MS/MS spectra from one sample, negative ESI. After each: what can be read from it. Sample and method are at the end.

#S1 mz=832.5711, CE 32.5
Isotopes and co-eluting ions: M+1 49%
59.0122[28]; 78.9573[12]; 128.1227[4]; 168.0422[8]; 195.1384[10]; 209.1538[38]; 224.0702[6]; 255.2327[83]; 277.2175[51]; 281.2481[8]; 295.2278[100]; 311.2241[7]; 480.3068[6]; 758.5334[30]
Tentative: PC 34:2;O (C42H80NO9P, [M+CH3COO]-). Class: phosphatidylcholine. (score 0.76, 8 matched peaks). RT = 2.8 min.
Annotated peaks: 168.0422 C4H11NO4P-; 195.1384 C12H19O2-; 255.2327 C16H31O2-; 277.2175 C18H29O2-; 295.2278 C18H31O3-; 758.5334 C41H77NO9P-

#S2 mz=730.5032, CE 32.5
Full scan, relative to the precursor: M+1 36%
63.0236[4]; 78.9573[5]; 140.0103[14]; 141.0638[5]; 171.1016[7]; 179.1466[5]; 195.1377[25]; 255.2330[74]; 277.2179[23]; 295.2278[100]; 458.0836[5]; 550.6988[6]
Lipid PE 34:2;O (C39H74NO9P, [M-H]-); chains and positions are not fixed. RT = 2.8 min.
Annotated peaks: 171.1016 C9H15O3-; 255.2330 C16H31O2-; 277.2179 C18H29O2-; 295.2278 C18H31O3-

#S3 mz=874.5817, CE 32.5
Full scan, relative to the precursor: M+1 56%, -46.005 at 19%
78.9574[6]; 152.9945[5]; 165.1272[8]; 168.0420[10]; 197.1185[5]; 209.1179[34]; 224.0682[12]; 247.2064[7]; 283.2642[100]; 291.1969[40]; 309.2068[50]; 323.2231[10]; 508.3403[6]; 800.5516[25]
Ion formula C46H85NO12P-; adduct and structure open. RT = 2.9 min.
Annotated peaks: 168.0420 C4H11NO4P-; 197.1185 C11H17O3-; 209.1179 C12H17O3-; 224.0682 C7H15NO5P-; 247.2064 C17H27O-; 283.2642 C18H35O2-; 291.1969 C18H27O3-; 309.2068 C18H29O4-; 323.2231 C19H31O4-; 508.3403 C25H51NO7P-

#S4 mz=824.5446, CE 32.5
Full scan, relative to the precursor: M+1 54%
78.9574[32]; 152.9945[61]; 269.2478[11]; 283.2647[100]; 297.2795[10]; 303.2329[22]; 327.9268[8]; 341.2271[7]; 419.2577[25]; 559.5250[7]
Lipid PS 39:4 (C45H80NO10P, [M-H]-); chains and positions are not fixed. RT = 3.1 min.
Annotated peaks: 269.2478 C17H33O2-; 283.2647 C18H35O2-; 297.2795 C19H37O2-; 303.2329 C20H31O2-; 341.2271 C26H29-; 419.2577 C28H35O3-; 559.5250 C41H67-

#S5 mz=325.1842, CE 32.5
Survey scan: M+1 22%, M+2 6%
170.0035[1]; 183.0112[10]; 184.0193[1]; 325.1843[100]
C18H29O3S-; most likely C18H30O3S as [M-H]-. No structure assigned. Class: Benzene and substituted derivatives. RT = 3.2 min.
Chance of each structure for C18H30O3S [M-H]-: 0.24 4-dodecan-6-ylbenzenesulfonic acid, CCCCCCC(CCCCC)c1ccc(S(=O)(=O)O)cc1; 0.13 4-dodecan-3-ylbenzenesulfonic acid, CCCCCCCCCC(CC)c1ccc(S(=O)(=O)O)cc1; 0.11 4-dodecan-5-ylbenzenesulfonic acid, CCCCCCCC(CCCC)c1ccc(S(=O)(=O)O)cc1; 0.05 Dodecylbenzenesulfonic acid, CCCCCCCCCCCCc1ccc(S(=O)(=O)O)cc1; 0.04 4-dodecan-4-ylbenzenesulfonic acid, CCCCCCCCC(CCC)c1ccc(S(=O)(=O)O)cc1; 0.43 not listed
Annotated peaks: 183.0112 C8H7O3S-; 325.1843 C18H29O3S- precursor

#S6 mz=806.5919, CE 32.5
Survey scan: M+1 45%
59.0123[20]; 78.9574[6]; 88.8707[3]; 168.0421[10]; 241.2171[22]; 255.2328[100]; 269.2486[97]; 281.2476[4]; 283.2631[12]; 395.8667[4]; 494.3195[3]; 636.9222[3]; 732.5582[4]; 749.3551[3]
[M+CH3COO]- of PC 16:0_17:0, C41H82NO8P (rule-based lipid annotation). RT = 3.3 min.
Annotated peaks: 168.0421 C4H11NO4P-; 241.2171 C15H29O2-; 255.2328 C16H31O2-; 269.2486 C17H33O2-; 281.2476 C18H33O2-; 283.2631 C18H35O2-

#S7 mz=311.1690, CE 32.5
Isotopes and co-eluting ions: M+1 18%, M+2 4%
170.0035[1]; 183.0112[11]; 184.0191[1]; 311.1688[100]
C17H27O3S-; most likely C17H28O3S as [M-H]-. No structure assigned. Class: Benzene and substituted derivatives. RT = 3.7 min.
Chance of each structure for C17H28O3S [M-H]-: 0.13 4-undecan-3-ylbenzenesulfonic acid, CCCCCCCCC(CC)c1ccc(S(=O)(=O)O)cc1; 0.11 4-undecan-6-ylbenzenesulfonic acid, CCCCCC(CCCCC)c1ccc(S(=O)(=O)O)cc1; 0.07 C11-LAS, CCCCCCC(CCCC)c1ccc(S(=O)(=O)O)cc1; 0.07 4-undecan-2-ylbenzenesulfonic acid, CCCCCCCCCC(C)c1ccc(S(=O)(=O)O)cc1; 0.62 not listed
Annotated peaks: 183.0112 C8H7O3S-; 311.1688 C17H27O3S- precursor

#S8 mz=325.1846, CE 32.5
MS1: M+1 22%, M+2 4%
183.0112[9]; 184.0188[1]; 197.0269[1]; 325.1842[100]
C18H29O3S-; most likely C18H30O3S as [M-H]-. No structure assigned. RT = 3.8 min.
Chance of each structure for C18H30O3S [M-H]-: 0.15 4-dodecan-3-ylbenzenesulfonic acid, CCCCCCCCCC(CC)c1ccc(S(=O)(=O)O)cc1; 0.12 4-dodecan-6-ylbenzenesulfonic acid, CCCCCCC(CCCCC)c1ccc(S(=O)(=O)O)cc1; 0.06 4-dodecan-2-ylbenzenesulfonic acid, CCCCCCCCCCC(C)c1ccc(S(=O)(=O)O)cc1; 0.05 Dodecylbenzenesulfonic acid, CCCCCCCCCCCCc1ccc(S(=O)(=O)O)cc1; 0.62 not listed
Annotated peaks: 183.0112 C8H7O3S-; 197.0269 C9H9O3S-; 325.1842 C18H29O3S- precursor

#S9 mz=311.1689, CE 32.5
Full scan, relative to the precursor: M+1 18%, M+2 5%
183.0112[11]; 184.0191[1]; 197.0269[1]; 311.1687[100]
C17H27O3S-; most likely C17H28O3S as [M-H]-. No structure assigned. RT = 3.9 min.
Chance of each structure for C17H28O3S [M-H]-: 0.13 4-undecan-3-ylbenzenesulfonic acid, CCCCCCCCC(CC)c1ccc(S(=O)(=O)O)cc1; 0.11 4-undecan-6-ylbenzenesulfonic acid, CCCCCC(CCCCC)c1ccc(S(=O)(=O)O)cc1; 0.07 C11-LAS, CCCCCCC(CCCC)c1ccc(S(=O)(=O)O)cc1; 0.07 4-undecan-2-ylbenzenesulfonic acid, CCCCCCCCCC(C)c1ccc(S(=O)(=O)O)cc1; 0.62 not listed
Annotated peaks: 183.0112 C8H7O3S-; 184.0191 C8H8O3S-•; 197.0269 C9H9O3S-; 311.1687 C17H27O3S- precursor

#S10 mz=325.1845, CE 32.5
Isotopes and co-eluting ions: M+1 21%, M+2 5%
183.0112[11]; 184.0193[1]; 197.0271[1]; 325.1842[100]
C18H29O3S-; most likely C18H30O3S as [M-H]-. No structure assigned. Class: Benzene and substituted derivatives. RT = 3.9 min.
Chance of each structure for C18H30O3S [M-H]-: 0.15 4-dodecan-3-ylbenzenesulfonic acid, CCCCCCCCCC(CC)c1ccc(S(=O)(=O)O)cc1; 0.12 4-dodecan-6-ylbenzenesulfonic acid, CCCCCCC(CCCCC)c1ccc(S(=O)(=O)O)cc1; 0.06 4-dodecan-2-ylbenzenesulfonic acid, CCCCCCCCCCC(C)c1ccc(S(=O)(=O)O)cc1; 0.05 Dodecylbenzenesulfonic acid, CCCCCCCCCCCCc1ccc(S(=O)(=O)O)cc1; 0.62 not listed
Annotated peaks: 183.0112 C8H7O3S-; 197.0271 C9H9O3S-; 325.1842 C18H29O3S- precursor

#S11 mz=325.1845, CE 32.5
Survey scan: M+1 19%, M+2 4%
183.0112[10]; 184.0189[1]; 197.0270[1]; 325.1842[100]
C18H29O3S-; most likely C18H30O3S as [M-H]-. No structure assigned. Class: Benzene and substituted derivatives. RT = 4.1 min.
Chance of each structure for C18H30O3S [M-H]-: 0.15 4-dodecan-3-ylbenzenesulfonic acid, CCCCCCCCCC(CC)c1ccc(S(=O)(=O)O)cc1; 0.12 4-dodecan-6-ylbenzenesulfonic acid, CCCCCCC(CCCCC)c1ccc(S(=O)(=O)O)cc1; 0.06 4-dodecan-2-ylbenzenesulfonic acid, CCCCCCCCCCC(C)c1ccc(S(=O)(=O)O)cc1; 0.05 Dodecylbenzenesulfonic acid, CCCCCCCCCCCCc1ccc(S(=O)(=O)O)cc1; 0.62 not listed
Annotated peaks: 183.0112 C8H7O3S-; 197.0270 C9H9O3S-; 325.1842 C18H29O3S- precursor

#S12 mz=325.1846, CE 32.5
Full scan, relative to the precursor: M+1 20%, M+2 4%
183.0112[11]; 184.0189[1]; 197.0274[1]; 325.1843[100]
C18H29O3S-; most likely C18H30O3S as [M-H]-. No structure assigned. Class: Benzene and substituted derivatives. RT = 4.2 min.
Chance of each structure for C18H30O3S [M-H]-: 0.15 4-dodecan-3-ylbenzenesulfonic acid, CCCCCCCCCC(CC)c1ccc(S(=O)(=O)O)cc1; 0.12 4-dodecan-6-ylbenzenesulfonic acid, CCCCCCC(CCCCC)c1ccc(S(=O)(=O)O)cc1; 0.06 4-dodecan-2-ylbenzenesulfonic acid, CCCCCCCCCCC(C)c1ccc(S(=O)(=O)O)cc1; 0.05 Dodecylbenzenesulfonic acid, CCCCCCCCCCCCc1ccc(S(=O)(=O)O)cc1; 0.62 not listed
Annotated peaks: 183.0112 C8H7O3S-; 197.0274 C9H9O3S-; 325.1843 C18H29O3S- precursor

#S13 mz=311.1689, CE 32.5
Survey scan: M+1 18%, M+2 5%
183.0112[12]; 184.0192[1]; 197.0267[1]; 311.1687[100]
C17H27O3S-; most likely C17H28O3S as [M-H]-. No structure assigned. Class: Benzene and substituted derivatives. RT = 4.3 min.
Chance of each structure for C17H28O3S [M-H]-: 0.13 4-undecan-3-ylbenzenesulfonic acid, CCCCCCCCC(CC)c1ccc(S(=O)(=O)O)cc1; 0.11 4-undecan-6-ylbenzenesulfonic acid, CCCCCC(CCCCC)c1ccc(S(=O)(=O)O)cc1; 0.07 C11-LAS, CCCCCCC(CCCC)c1ccc(S(=O)(=O)O)cc1; 0.07 4-undecan-2-ylbenzenesulfonic acid, CCCCCCCCCC(C)c1ccc(S(=O)(=O)O)cc1; 0.62 not listed
Annotated peaks: 183.0112 C8H7O3S-; 197.0267 C9H9O3S-; 311.1687 C17H27O3S- precursor

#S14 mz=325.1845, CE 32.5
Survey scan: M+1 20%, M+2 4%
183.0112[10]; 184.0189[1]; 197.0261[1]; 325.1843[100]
C18H29O3S-; most likely C18H30O3S as [M-H]-. No structure assigned. RT = 4.3 min.
Chance of each structure for C18H30O3S [M-H]-: 0.15 4-dodecan-3-ylbenzenesulfonic acid, CCCCCCCCCC(CC)c1ccc(S(=O)(=O)O)cc1; 0.12 4-dodecan-6-ylbenzenesulfonic acid, CCCCCCC(CCCCC)c1ccc(S(=O)(=O)O)cc1; 0.06 4-dodecan-2-ylbenzenesulfonic acid, CCCCCCCCCCC(C)c1ccc(S(=O)(=O)O)cc1; 0.05 Dodecylbenzenesulfonic acid, CCCCCCCCCCCCc1ccc(S(=O)(=O)O)cc1; 0.62 not listed
Annotated peaks: 183.0112 C8H7O3S-; 325.1843 C18H29O3S- precursor

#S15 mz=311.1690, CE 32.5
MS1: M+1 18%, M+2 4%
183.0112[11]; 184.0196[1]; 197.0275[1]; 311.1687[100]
C17H27O3S-; most likely C17H28O3S as [M-H]-. No structure assigned. Class: Benzene and substituted derivatives. RT = 4.4 min.
Chance of each structure for C17H28O3S [M-H]-: 0.13 4-undecan-3-ylbenzenesulfonic acid, CCCCCCCCC(CC)c1ccc(S(=O)(=O)O)cc1; 0.11 4-undecan-6-ylbenzenesulfonic acid, CCCCCC(CCCCC)c1ccc(S(=O)(=O)O)cc1; 0.07 C11-LAS, CCCCCCC(CCCC)c1ccc(S(=O)(=O)O)cc1; 0.07 4-undecan-2-ylbenzenesulfonic acid, CCCCCCCCCC(C)c1ccc(S(=O)(=O)O)cc1; 0.62 not listed
Annotated peaks: 183.0112 C8H7O3S-; 197.0275 C9H9O3S-; 311.1687 C17H27O3S- precursor

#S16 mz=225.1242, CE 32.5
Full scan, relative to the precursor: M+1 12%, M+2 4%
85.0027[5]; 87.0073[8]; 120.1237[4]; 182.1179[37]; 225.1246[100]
C11H17N2O3-; most likely C11H18N2O3 as [M-H]-. No structure assigned. Class: Diazines. RT = 4.5 min.
Chance of each structure for C11H18N2O3 [M-H]-: 0.26 pentobarbital, CCCC(C)C1(CC)C(=O)NC(=O)NC1=O; 0.20 Amobarbital, CCC1(CCC(C)C)C(=O)N=C(O)NC1=O; 0.06 5-ethyl-5-pentan-3-yl-1,3-diazinane-2,4,6-trione, CCC(CC)C1(CC)C(=O)NC(=O)NC1=O; 0.05 5-ethyl-5-pentyl-1,3-diazinane-2,4,6-trione, CCCCCC1(CC)C(=O)NC(=O)NC1=O; 0.03 5-butyl-5-propyl-1,3-diazinane-2,4,6-trione, CCCCC1(CCC)C(=O)NC(=O)NC1=O; 0.40 not listed
Annotated peaks: 182.1179 C10H16NO2-; 225.1246 C11H17N2O3- precursor

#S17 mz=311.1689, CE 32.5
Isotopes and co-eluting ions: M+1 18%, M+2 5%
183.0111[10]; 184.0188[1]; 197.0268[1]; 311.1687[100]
C17H27O3S-; most likely C17H28O3S as [M-H]-. No structure assigned. RT = 4.6 min.
Chance of each structure for C17H28O3S [M-H]-: 0.13 4-undecan-3-ylbenzenesulfonic acid, CCCCCCCCC(CC)c1ccc(S(=O)(=O)O)cc1; 0.11 4-undecan-6-ylbenzenesulfonic acid, CCCCCC(CCCCC)c1ccc(S(=O)(=O)O)cc1; 0.07 C11-LAS, CCCCCCC(CCCC)c1ccc(S(=O)(=O)O)cc1; 0.07 4-undecan-2-ylbenzenesulfonic acid, CCCCCCCCCC(C)c1ccc(S(=O)(=O)O)cc1; 0.62 not listed
Annotated peaks: 183.0111 C8H7O3S-; 197.0268 C9H9O3S-; 311.1687 C17H27O3S- precursor

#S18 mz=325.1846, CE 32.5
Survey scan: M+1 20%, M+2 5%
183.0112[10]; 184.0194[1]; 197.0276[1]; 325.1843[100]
C18H29O3S-; most likely C18H30O3S as [M-H]-. No structure assigned. RT = 4.6 min.
Chance of each structure for C18H30O3S [M-H]-: 0.15 4-dodecan-3-ylbenzenesulfonic acid, CCCCCCCCCC(CC)c1ccc(S(=O)(=O)O)cc1; 0.12 4-dodecan-6-ylbenzenesulfonic acid, CCCCCCC(CCCCC)c1ccc(S(=O)(=O)O)cc1; 0.06 4-dodecan-2-ylbenzenesulfonic acid, CCCCCCCCCCC(C)c1ccc(S(=O)(=O)O)cc1; 0.05 Dodecylbenzenesulfonic acid, CCCCCCCCCCCCc1ccc(S(=O)(=O)O)cc1; 0.62 not listed
Annotated peaks: 183.0112 C8H7O3S-; 197.0276 C9H9O3S-; 325.1843 C18H29O3S- precursor

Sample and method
Source: Homo sapiens
Instrument: Thermo Q Exactive Orbitrap
Study design: Untargeted lipidomics of whole blood from patients with maple syrup urine disease (MSUD), MSUD patients after liver transplantation, and healthy controls. The study asks how blood lipid profiles differ between these groups.
Method: reversed-phase C18, negative mode
Material: whole blood
Extract: methanol
Clinical group: healthy control
Sample metadata: sample source: Whole blood
Project: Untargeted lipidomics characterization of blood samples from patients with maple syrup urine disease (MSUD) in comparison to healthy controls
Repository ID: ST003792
